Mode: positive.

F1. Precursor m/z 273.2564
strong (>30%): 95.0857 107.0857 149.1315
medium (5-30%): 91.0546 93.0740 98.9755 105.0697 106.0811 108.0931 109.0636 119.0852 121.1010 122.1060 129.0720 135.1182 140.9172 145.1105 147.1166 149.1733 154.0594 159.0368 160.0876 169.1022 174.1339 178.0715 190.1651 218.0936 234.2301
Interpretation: Composition C20H33+; not identified further. Retention 5.7 min.
Peak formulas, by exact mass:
  91.0546: C7H7+
  95.0857: C7H11+
  105.0697: C8H9+
  107.0857: C8H11+
  119.0852: C9H11+
  121.1010: C9H13+
  135.1182: C10H15+
  147.1166: C11H15+
  149.1315: C11H17+

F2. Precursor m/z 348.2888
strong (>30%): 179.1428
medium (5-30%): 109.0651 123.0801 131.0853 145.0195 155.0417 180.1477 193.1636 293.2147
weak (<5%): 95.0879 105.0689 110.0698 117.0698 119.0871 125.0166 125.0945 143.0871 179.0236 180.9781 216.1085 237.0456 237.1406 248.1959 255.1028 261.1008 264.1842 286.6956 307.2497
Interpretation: Composition C22H38NO2+; not identified further. Retention 7.0 min.
Peak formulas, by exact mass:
  105.0689: C8H9+
  109.0651: C7H9O+
  117.0698: C9H9+
  123.0801: C8H11O+
  125.0945: C8H13O+
  131.0853: C10H11+
  179.1428: C12H19O+

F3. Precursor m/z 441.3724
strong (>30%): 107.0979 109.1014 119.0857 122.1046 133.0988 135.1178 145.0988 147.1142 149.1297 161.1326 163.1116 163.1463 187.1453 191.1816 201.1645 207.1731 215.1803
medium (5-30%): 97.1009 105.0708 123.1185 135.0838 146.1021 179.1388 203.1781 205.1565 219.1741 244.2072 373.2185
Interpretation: Composition C30H49O2+; not identified further. Retention 7.9 min.
Peak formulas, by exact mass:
  97.1009: C7H13+
  105.0708: C8H9+
  109.1014: C8H13+
  119.0857: C9H11+
  135.1178: C10H15+
  161.1326: C12H17+
  163.1116: C11H15O+
  163.1463: C12H19+
  201.1645: C15H21+
  203.1781: C15H23+
  205.1565: C14H21O+
  207.1731: C14H23O+
  215.1803: C16H23+
  219.1741: C15H23O+

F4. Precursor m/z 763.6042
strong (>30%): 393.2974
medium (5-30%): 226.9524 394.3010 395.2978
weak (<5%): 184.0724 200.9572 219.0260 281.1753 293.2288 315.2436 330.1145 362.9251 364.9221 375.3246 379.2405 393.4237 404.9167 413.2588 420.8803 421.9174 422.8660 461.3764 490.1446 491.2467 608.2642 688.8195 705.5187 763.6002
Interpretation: Composition C44H84NaO8+; not identified further. Retention 9.2 min.

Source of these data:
Organism listed for the study: Scleractinia
Mass spectrometer: maXis
Preparation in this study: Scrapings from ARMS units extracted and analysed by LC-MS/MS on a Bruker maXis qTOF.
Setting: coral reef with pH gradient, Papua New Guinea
Method: maXis qTOF LC-MS
Material: ARMS unit scrapings
Study: Papua New Guinea pH gradient ARMS
